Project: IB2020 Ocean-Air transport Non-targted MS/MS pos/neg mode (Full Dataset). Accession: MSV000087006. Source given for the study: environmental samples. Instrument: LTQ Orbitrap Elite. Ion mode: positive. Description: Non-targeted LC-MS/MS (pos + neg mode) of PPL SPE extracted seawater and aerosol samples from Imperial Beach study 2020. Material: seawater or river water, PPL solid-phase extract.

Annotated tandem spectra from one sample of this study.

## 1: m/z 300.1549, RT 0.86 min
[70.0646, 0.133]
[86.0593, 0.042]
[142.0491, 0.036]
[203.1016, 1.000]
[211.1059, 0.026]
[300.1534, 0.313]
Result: Likely formula C13H21N3O5 ([M+H]+, ion C13H22N3O5+). Class: Carboxylic acids and derivatives.
Annotated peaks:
- 300.1534 C13H22N3O5+ precursor
- 203.1016 C8H15N2O4+ loss of C5H7NO
- 86.0593 C4H8NO+
- 70.0646 C4H8N+
Candidates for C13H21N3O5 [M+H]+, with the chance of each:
- CC(NC(=O)C1CC(O)CN1C(=O)C1CCCN1)C(=O)O (in silico) (21%)
- something else (79%)

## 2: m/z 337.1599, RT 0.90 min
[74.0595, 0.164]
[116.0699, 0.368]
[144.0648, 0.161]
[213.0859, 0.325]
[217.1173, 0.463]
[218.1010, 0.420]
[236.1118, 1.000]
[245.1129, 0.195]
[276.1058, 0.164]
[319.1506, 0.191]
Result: Likely formula C13H24N2O8 ([M+H]+, ion C13H25N2O8+). Class: Carboxylic acids and derivatives.
Annotated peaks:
- 276.1058 C11H18NO7+ loss of C2H7NO
- 245.1129 C10H17N2O5+ loss of C3H8O3
- 236.1118 C9H18NO6+ loss of C4H7NO2
- 218.1010 C9H16NO5+ loss of C4H9NO3
- 217.1173 C9H17N2O4+ loss of C4H8O4
- 144.0648 C6H10NO3+ loss of C7H15NO5
- 116.0699 C5H10NO2+
- 74.0595 C3H8NO+
Candidates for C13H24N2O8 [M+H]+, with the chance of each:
- COC(=O)CCC(NC(=O)C(N)C(C)O)C(=O)OCC(O)CO (in silico) (16%)
- something else (84%)

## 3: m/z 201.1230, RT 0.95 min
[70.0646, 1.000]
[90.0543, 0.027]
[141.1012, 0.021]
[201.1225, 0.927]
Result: The ion is C9H17N2O3+.
Annotated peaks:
- 201.1225 C9H17N2O3+ precursor
- 70.0646 C4H8N+ loss of C5H9NO3

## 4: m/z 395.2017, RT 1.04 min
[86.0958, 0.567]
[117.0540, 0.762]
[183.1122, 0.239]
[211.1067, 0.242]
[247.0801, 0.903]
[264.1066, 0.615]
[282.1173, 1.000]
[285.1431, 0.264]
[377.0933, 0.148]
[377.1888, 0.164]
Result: Likely formula C16H30N2O9 ([M+H]+, ion C16H31N2O9+). Class: Carboxylic acids and derivatives.
Annotated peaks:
- 377.1888 C16H29N2O8+ loss of H2O
- 285.1431 C13H21N2O5+ loss of C3H10O4
- 282.1173 C10H20NO8+ loss of C6H11NO
- 264.1066 C10H18NO7+ loss of C6H13NO2
- 247.0801 C10H15O7+ loss of C6H16N2O2
- 211.1067 C10H15N2O3+ loss of C6H16O6
- 183.1122 C9H15N2O2+
- 117.0540 C5H9O3+
- 86.0958 C5H12N+
Candidates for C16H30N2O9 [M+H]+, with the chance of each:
- CC(C)CC(N)C(=O)NC(CC(=O)OCC(O)CO)C(=O)OCC(O)CO (in silico) (13%)
- CCC(C)C(N)C(=O)NC(CC(=O)OCC(O)CO)C(=O)OCC(O)CO (in silico) (3%)
- something else (84%)

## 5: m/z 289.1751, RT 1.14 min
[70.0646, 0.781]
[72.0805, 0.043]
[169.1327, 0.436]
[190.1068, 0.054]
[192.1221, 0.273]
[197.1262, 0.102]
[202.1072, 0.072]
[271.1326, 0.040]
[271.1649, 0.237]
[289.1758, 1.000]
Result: Likely formula C13H24N2O5 ([M+H]+, ion C13H25N2O5+). Class: Carboxylic acids and derivatives.
Annotated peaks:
- 289.1758 C13H25N2O5+ precursor
- 271.1649 C13H23N2O4+ loss of H2O
- 202.1072 C9H16NO4+ loss of C4H9NO
- 192.1221 C8H18NO4+ loss of C5H7NO
- 190.1068 C8H16NO4+ loss of C5H9NO
- 169.1327 C9H17N2O+ loss of C4H8O4
- 72.0805 C4H10N+
- 70.0646 C4H8N+
Candidates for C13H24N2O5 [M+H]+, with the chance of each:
- CC(C)C(NC(=O)C1CCCN1)C(=O)OCC(O)CO (in silico) (22%)
- something else (78%)

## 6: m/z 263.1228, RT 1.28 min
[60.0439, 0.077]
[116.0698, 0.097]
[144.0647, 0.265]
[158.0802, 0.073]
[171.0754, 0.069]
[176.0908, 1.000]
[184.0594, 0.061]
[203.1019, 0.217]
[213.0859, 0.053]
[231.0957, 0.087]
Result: Likely formula C10H18N2O6 ([M+H]+, ion C10H19N2O6+). Class: Carboxylic acids and derivatives.
Annotated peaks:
- 231.0957 C9H15N2O5+ loss of CH4O
- 213.0859 C9H13N2O4+ loss of CH6O2
- 203.1019 C8H15N2O4+ loss of C2H4O2
- 184.0594 C8H10NO4+ loss of C2H9NO2
- 176.0908 C7H14NO4+ loss of C3H5NO2
- 171.0754 C7H11N2O3+ loss of C3H8O3
- 158.0802 C7H12NO3+ loss of C3H7NO3
- 144.0647 C6H10NO3+ loss of C4H9NO3
- 116.0698 C5H10NO2+ loss of C5H9NO4
- 60.0439 C2H6NO+
Candidates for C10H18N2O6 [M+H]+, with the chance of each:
- COC(=O)CCC(NC(=O)C(N)CO)C(=O)OC (in silico) (16%)
- something else (84%)

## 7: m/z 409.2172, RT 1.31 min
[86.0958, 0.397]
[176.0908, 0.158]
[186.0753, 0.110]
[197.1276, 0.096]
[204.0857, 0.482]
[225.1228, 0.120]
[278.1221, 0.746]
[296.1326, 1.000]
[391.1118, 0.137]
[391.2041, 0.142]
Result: Likely formula C17H32N2O9 ([M+H]+, ion C17H33N2O9+). Class: Carboxylic acids and derivatives.
Annotated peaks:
- 296.1326 C11H22NO8+ loss of C6H11NO
- 278.1221 C11H20NO7+ loss of C6H13NO2
- 204.0857 C8H14NO5+
- 197.1276 C10H17N2O2+
- 186.0753 C8H12NO4+
- 176.0908 C7H14NO4+
- 86.0958 C5H12N+
Candidates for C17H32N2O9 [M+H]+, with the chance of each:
- CCC(C)C(N)C(=O)NC(CCC(=O)OCC(O)CO)C(=O)OCC(O)CO (in silico) (9%)
- CC(C)CC(N)C(=O)NC(CCC(=O)OCC(O)CO)C(=O)OCC(O)CO (in silico) (6%)
- something else (85%)

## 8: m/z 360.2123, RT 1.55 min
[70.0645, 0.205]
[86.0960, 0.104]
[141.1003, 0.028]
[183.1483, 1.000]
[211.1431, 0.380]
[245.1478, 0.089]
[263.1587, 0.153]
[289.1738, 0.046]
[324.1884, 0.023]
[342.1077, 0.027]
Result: Likely formula C16H29N3O6 ([M+H]+, ion C16H30N3O6+). Class: Carboxylic acids and derivatives.
Annotated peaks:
- 289.1738 C13H25N2O5+ loss of C3H5NO
- 263.1587 C11H23N2O5+ loss of C5H7NO
- 245.1478 C11H21N2O4+ loss of C5H9NO2
- 211.1431 C11H19N2O2+ loss of C5H11NO4
- 183.1483 C10H19N2O+ loss of C6H11NO5
- 86.0960 C5H12N+
- 70.0645 C4H8N+

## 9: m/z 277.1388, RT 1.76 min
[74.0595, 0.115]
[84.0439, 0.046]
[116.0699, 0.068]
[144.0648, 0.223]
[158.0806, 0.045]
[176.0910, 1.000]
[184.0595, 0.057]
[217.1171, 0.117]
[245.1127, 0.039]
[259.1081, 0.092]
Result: Likely formula C11H20N2O6 ([M+H]+, ion C11H21N2O6+). Class: Carboxylic acids and derivatives.
Annotated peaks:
- 217.1171 C9H17N2O4+ loss of C2H4O2
- 184.0595 C8H10NO4+ loss of C3H11NO2
- 176.0910 C7H14NO4+ loss of C4H7NO2
- 158.0806 C7H12NO3+ loss of C4H9NO3
- 144.0648 C6H10NO3+ loss of C5H11NO3
- 116.0699 C5H10NO2+ loss of C6H11NO4
- 84.0439 C4H6NO+ loss of C7H15NO5
- 74.0595 C3H8NO+
Candidates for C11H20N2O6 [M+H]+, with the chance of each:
- COC(=O)CCC(NC(=O)C(N)C(C)O)C(=O)OC (in silico) (13%)
- something else (87%)

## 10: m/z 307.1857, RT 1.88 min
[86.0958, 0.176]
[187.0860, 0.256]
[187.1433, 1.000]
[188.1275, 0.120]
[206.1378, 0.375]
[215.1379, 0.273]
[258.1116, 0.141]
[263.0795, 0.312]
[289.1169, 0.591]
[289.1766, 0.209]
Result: Likely formula C13H26N2O6 ([M+H]+, ion C13H27N2O6+). Class: Carboxylic acids and derivatives.
Annotated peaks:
- 215.1379 C10H19N2O3+ loss of C3H8O3
- 206.1378 C9H20NO4+ loss of C4H7NO2
- 188.1275 C9H18NO3+ loss of C4H9NO3
- 187.1433 C9H19N2O2+ loss of C4H8O4
- 86.0958 C5H12N+

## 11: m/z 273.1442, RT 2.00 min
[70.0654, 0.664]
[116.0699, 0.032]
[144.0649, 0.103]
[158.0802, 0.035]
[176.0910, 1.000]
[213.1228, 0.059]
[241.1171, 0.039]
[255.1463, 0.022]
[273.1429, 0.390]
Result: Likely formula C12H20N2O5 ([M+H]+, ion C12H21N2O5+). Class: Carboxylic acids and derivatives.
Annotated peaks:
- 273.1429 C12H21N2O5+ precursor
- 213.1228 C10H17N2O3+ loss of C2H4O2
- 176.0910 C7H14NO4+ loss of C5H7NO
- 144.0649 C6H10NO3+ loss of C6H11NO2
- 70.0654 C4H8N+
Candidates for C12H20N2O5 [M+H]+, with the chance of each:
- COC(=O)CCC(NC(=O)C1CCCN1)C(=O)OC (in silico) (19%)
- 2-[[(2S)-pyrrolidine-2-carbonyl]amino]heptanedioic acid, O=C(O)CCCCC(NC(=O)C1CCCN1)C(=O)O (4%)
- something else (77%)

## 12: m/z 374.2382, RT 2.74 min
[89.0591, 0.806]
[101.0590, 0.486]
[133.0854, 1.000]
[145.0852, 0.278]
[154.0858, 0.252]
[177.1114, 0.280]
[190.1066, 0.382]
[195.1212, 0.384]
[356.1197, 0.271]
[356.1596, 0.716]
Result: The ion is C15H36NO9+. Class: Glycerolipids.
Annotated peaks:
- 195.1212 C8H19O5+ loss of C7H17NO4
- 190.1066 C8H16NO4+ loss of C7H20O5
- 177.1114 C8H17O4+ loss of C7H19NO5
- 154.0858 C8H12NO2+
- 145.0852 C7H13O3+
- 133.0854 C6H13O3+
- 101.0590 C5H9O2+
- 89.0591 C4H9O2+

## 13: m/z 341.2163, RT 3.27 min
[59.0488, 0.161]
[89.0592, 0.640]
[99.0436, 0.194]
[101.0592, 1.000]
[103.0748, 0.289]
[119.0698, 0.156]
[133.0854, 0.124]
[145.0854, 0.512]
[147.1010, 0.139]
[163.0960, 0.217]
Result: Likely formula C15H32O8 ([M+H]+, ion C15H33O8+).
Annotated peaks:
- 163.0960 C7H15O4+ loss of C8H18O4
- 147.1010 C7H15O3+ loss of C8H18O5
- 145.0854 C7H13O3+ loss of C8H20O5
- 133.0854 C6H13O3+
- 119.0698 C5H11O3+
- 103.0748 C5H11O2+
- 101.0592 C5H9O2+
- 99.0436 C5H7O2+
- 89.0592 C4H9O2+
- 59.0488 C3H7O+

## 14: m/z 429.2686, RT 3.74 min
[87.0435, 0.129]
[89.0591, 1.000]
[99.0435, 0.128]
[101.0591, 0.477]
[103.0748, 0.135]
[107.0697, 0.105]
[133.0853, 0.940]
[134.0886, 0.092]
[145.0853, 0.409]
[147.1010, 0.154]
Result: Likely formula C19H40O10 ([M+H]+, ion C19H41O10+).
Annotated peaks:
- 147.1010 C7H15O3+
- 145.0853 C7H13O3+
- 133.0853 C6H13O3+
- 107.0697 C4H11O3+
- 103.0748 C5H11O2+
- 101.0591 C5H9O2+
- 99.0435 C5H7O2+
- 89.0591 C4H9O2+
- 87.0435 C4H7O2+
Candidates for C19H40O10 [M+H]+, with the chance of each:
- nonaethylene glycol monomethyl ether, COCCOCCOCCOCCOCCOCCOCCOCCOCCO (11%)
- something else (89%)

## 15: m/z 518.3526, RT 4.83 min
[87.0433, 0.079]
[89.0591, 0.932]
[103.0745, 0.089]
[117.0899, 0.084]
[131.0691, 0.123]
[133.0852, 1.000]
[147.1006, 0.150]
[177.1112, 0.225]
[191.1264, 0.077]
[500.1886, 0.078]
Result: Likely formula C23H48O11 ([M+NH4]+, ion C23H52NO11+). Class: Organooxygen compounds.
Annotated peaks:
- 191.1264 C9H19O4+
- 177.1112 C8H17O4+
- 147.1006 C7H15O3+
- 133.0852 C6H13O3+
- 131.0691 C6H11O3+
- 117.0899 C6H13O2+
- 103.0745 C5H11O2+
- 89.0591 C4H9O2+
- 87.0433 C4H7O2+

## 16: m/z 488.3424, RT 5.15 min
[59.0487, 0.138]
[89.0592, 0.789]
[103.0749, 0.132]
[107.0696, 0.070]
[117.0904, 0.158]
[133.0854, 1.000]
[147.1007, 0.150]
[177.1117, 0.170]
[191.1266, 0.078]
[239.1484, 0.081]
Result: Likely formula C22H46O10 ([M+NH4]+, ion C22H50NO10+). Class: Organooxygen compounds.
Annotated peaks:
- 239.1484 C10H23O6+
- 191.1266 C9H19O4+
- 177.1117 C8H17O4+
- 147.1007 C7H15O3+
- 133.0854 C6H13O3+
- 117.0904 C6H13O2+
- 107.0696 C4H11O3+
- 103.0749 C5H11O2+
- 89.0592 C4H9O2+
- 59.0487 C3H7O+
Candidates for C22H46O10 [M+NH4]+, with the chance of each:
- CCCOCCOCCOCCOCCOCCOCCOCCOCCOCCOC (28%)
- COCCOCCOCCOCCOCCOCCOCCOCCOCCOC(C)C (11%)
- something else (61%)

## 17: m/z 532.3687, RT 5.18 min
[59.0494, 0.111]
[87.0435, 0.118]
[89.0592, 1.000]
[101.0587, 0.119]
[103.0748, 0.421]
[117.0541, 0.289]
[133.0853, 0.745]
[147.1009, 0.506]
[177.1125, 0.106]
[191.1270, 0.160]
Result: Likely formula C24H50O11 ([M+NH4]+, ion C24H54NO11+). Class: Organooxygen compounds.
Annotated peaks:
- 191.1270 C9H19O4+
- 147.1009 C7H15O3+
- 133.0853 C6H13O3+
- 117.0541 C5H9O3+
- 103.0748 C5H11O2+
- 101.0587 C5H9O2+
- 89.0592 C4H9O2+
- 87.0435 C4H7O2+
- 59.0494 C3H7O+
Candidates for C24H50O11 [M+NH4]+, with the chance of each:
- COCCOCCOCCOCCOCCOCCOCCOCCOCCOCCOC(C)C (11%)
- something else (89%)

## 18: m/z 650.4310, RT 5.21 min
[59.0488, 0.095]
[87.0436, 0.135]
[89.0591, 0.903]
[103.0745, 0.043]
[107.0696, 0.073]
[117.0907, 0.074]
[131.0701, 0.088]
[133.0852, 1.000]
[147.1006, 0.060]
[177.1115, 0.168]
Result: Likely formula C29H60O14 ([M+NH4]+, ion C29H64NO14+). Class: Organooxygen compounds.
Annotated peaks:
- 177.1115 C8H17O4+
- 147.1006 C7H15O3+
- 133.0852 C6H13O3+
- 131.0701 C6H11O3+
- 117.0907 C6H13O2+
- 107.0696 C4H11O3+
- 103.0745 C5H11O2+
- 89.0591 C4H9O2+
- 87.0436 C4H7O2+
- 59.0488 C3H7O+

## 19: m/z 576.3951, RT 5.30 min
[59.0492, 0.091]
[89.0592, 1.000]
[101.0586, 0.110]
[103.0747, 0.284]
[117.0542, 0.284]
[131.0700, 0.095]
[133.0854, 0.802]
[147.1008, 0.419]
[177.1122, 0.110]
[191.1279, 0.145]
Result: Likely formula C26H54O12 ([M+NH4]+, ion C26H58NO12+). Class: Organooxygen compounds.
Annotated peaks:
- 177.1122 C8H17O4+
- 147.1008 C7H15O3+
- 133.0854 C6H13O3+
- 131.0700 C6H11O3+
- 117.0542 C5H9O3+
- 103.0747 C5H11O2+
- 101.0586 C5H9O2+
- 89.0592 C4H9O2+
- 59.0492 C3H7O+
Candidates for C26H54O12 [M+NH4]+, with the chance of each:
- COCCOCCOCCOCCOCCOCCOCCOCCOCCOCCOCCOC(C)C (21%)
- CCCOCCOCCOCCOCCOCCOCCOCCOCCOCCOCCOCCOC (9%)
- CCCOCCOCCOCCOCC(COCCOCCOCCOC)OCCOCCOCCOC (4%)
- something else (66%)

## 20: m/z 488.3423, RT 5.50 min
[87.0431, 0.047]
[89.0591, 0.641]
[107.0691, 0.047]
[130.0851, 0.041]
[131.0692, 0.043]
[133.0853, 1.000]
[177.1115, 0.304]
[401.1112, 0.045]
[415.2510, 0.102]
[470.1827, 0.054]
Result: Likely formula C22H46O10 ([M+NH4]+, ion C22H50NO10+).
Annotated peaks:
- 415.2510 C18H39O10+ loss of C4H11N
- 177.1115 C8H17O4+
- 133.0853 C6H13O3+
- 131.0692 C6H11O3+
- 107.0691 C4H11O3+
- 89.0591 C4H9O2+
- 87.0431 C4H7O2+
Candidates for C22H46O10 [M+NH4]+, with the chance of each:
- CCCCC(O)COCCOCCOCCOCCOCCOCCOCCOCCO (17%)
- CC(C)CC(O)COCCOCCOCCOCCOCCOCCOCCOCCO (4%)
- CCC(C)C(O)COCCOCCOCCOCCOCCOCCOCCOCCO (4%)
- CCCCOCCOCCOCCOCCOCCOCCOCCOCCOCCO (4%)
- something else (71%)

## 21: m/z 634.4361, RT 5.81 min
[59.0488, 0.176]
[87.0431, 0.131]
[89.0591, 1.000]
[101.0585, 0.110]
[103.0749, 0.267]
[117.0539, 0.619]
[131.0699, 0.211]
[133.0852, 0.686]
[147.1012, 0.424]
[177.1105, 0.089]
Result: Likely formula C29H60O13 ([M+NH4]+, ion C29H64NO13+). Class: Organooxygen compounds.
Annotated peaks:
- 177.1105 C8H17O4+
- 147.1012 C7H15O3+
- 133.0852 C6H13O3+
- 131.0699 C6H11O3+
- 117.0539 C5H9O3+
- 103.0749 C5H11O2+
- 101.0585 C5H9O2+
- 89.0591 C4H9O2+
- 87.0431 C4H7O2+
- 59.0488 C3H7O+

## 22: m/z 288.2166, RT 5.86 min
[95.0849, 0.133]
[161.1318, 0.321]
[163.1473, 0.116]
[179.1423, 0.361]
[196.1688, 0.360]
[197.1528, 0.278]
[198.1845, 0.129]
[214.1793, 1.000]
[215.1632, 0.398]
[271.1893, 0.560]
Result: The ion is C15H30NO4+.
Annotated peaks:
- 271.1893 C15H27O4+ loss of NH3
- 215.1632 C12H23O3+ loss of C3H7NO
- 214.1793 C12H24NO2+ loss of C3H6O2
- 198.1845 C12H24NO+ loss of C3H6O3
- 197.1528 C12H21O2+ loss of C3H9NO2
- 196.1688 C12H22NO+ loss of C3H8O3
- 179.1423 C12H19O+ loss of C3H11NO3
- 163.1473 C12H19+ loss of C3H11NO4
- 161.1318 C12H17+ loss of C3H13NO4
- 95.0849 C7H11+ loss of C8H19NO4

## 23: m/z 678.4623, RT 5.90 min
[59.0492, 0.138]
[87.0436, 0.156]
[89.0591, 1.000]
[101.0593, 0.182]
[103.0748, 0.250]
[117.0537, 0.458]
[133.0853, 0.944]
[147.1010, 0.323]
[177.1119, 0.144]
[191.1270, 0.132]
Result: Likely formula C31H64O14 ([M+NH4]+, ion C31H68NO14+). Class: Organooxygen compounds.
Annotated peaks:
- 191.1270 C9H19O4+
- 177.1119 C8H17O4+
- 147.1010 C7H15O3+
- 133.0853 C6H13O3+
- 117.0537 C5H9O3+
- 103.0748 C5H11O2+
- 101.0593 C5H9O2+
- 89.0591 C4H9O2+
- 87.0436 C4H7O2+
- 59.0492 C3H7O+

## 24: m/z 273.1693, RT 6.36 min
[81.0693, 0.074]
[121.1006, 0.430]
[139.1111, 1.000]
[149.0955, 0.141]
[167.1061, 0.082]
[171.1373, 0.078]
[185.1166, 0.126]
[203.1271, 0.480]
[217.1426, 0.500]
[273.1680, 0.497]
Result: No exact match. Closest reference: Sebacic acid, O=C(O)CCCCCCCCC(=O)O ([M+H-H2O]+ 185.1172), shifted by +88.0524 (+C4H8O2). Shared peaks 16, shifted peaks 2. That gives C14H25O5+. The scaffold is a hypothesis.
Annotated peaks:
- 273.1680 C14H25O5+ precursor
- 185.1166 C10H17O3+ loss of C4H8O2
- 167.1061 C10H15O2+ loss of C4H10O3
- 149.0955 C10H13O+ loss of C4H12O4
- 139.1111 C9H15O+ loss of C5H10O4
- 121.1006 C9H13+ loss of C5H12O5
- 81.0693 C6H9+ loss of C8H16O5

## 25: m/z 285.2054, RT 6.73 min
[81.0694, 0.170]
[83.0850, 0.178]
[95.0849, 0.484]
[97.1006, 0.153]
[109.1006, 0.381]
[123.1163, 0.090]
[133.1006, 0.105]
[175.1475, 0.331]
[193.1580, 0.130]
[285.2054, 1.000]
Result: The ion is C16H29O4+.
Annotated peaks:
- 285.2054 C16H29O4+ precursor
- 193.1580 C13H21O+ loss of C3H8O3
- 175.1475 C13H19+ loss of C3H10O4
- 133.1006 C10H13+ loss of C6H16O4
- 123.1163 C9H15+ loss of C7H14O4
- 109.1006 C8H13+ loss of C8H16O4
- 97.1006 C7H13+ loss of C9H16O4
- 95.0849 C7H11+ loss of C9H18O4
- 83.0850 C6H11+
- 81.0694 C6H9+

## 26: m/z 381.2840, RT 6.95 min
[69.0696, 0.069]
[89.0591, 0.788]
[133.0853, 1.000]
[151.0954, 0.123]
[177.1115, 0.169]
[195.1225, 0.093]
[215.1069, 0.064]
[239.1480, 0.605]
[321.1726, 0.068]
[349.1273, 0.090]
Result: Likely formula C19H40O7 ([M+H]+, ion C19H41O7+). Class: Organooxygen compounds.
Annotated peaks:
- 239.1480 C10H23O6+ loss of C9H18O
- 195.1225 C8H19O5+ loss of C11H22O2
- 177.1115 C8H17O4+
- 151.0954 C6H15O4+
- 133.0853 C6H13O3+
- 89.0591 C4H9O2+
- 69.0696 C5H9+

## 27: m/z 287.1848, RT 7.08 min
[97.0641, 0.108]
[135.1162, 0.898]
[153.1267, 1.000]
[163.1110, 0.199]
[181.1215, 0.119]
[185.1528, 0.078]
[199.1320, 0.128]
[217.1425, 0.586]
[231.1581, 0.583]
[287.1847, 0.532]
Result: The ion is C15H27O5+.
Annotated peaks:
- 287.1847 C15H27O5+ precursor
- 231.1581 C12H23O4+ loss of C3H4O
- 217.1425 C11H21O4+ loss of C4H6O
- 199.1320 C11H19O3+ loss of C4H8O2
- 185.1528 C11H21O2+ loss of C4H6O3
- 181.1215 C11H17O2+ loss of C4H10O3
- 153.1267 C10H17O+ loss of C5H10O4
- 135.1162 C10H15+ loss of C5H12O5
- 97.0641 C6H9O+ loss of C9H18O4

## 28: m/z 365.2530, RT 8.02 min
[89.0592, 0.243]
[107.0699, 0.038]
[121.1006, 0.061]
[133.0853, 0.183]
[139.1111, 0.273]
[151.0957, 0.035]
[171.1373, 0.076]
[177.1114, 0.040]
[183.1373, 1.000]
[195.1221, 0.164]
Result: Likely formula C18H36O7 ([M+H]+, ion C18H37O7+).
Annotated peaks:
- 195.1221 C8H19O5+ loss of C10H18O2
- 183.1373 C11H19O2+ loss of C7H18O5
- 171.1373 C10H19O2+ loss of C8H18O5
- 139.1111 C9H15O+
- 133.0853 C6H13O3+
- 121.1006 C9H13+
- 89.0592 C4H9O2+

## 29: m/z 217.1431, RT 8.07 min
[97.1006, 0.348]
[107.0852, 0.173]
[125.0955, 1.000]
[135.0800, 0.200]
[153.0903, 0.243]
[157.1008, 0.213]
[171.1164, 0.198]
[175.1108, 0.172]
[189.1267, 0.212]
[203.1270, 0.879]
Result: The ion is C11H21O4+.
Annotated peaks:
- 203.1270 C10H19O4+ loss of CH2
- 153.0903 C9H13O2+ loss of C2H8O2
- 135.0800 C9H11O+ loss of C2H10O3
- 125.0955 C8H13O+ loss of C3H8O3
- 107.0852 C8H11+ loss of C3H10O4
- 97.1006 C7H13+ loss of C4H8O4
Candidates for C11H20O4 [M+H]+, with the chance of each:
- Dimethyl azelate, COC(=O)CCCCCCCC(=O)OC (7%)
- azelaic acid monoethyl ester, CCOC(=O)CCCCCCCC(=O)O (4%)
- something else (89%)

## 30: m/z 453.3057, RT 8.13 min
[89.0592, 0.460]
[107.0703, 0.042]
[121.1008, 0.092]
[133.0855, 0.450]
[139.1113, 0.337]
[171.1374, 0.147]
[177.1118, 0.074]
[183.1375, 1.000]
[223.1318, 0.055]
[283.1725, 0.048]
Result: Likely formula C22H44O9 ([M+H]+, ion C22H45O9+).
Annotated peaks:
- 223.1318 C13H19O3+
- 183.1375 C11H19O2+
- 177.1118 C8H17O4+
- 171.1374 C10H19O2+
- 139.1113 C9H15O+
- 133.0855 C6H13O3+
- 121.1008 C9H13+
- 107.0703 C4H11O3+
- 89.0592 C4H9O2+
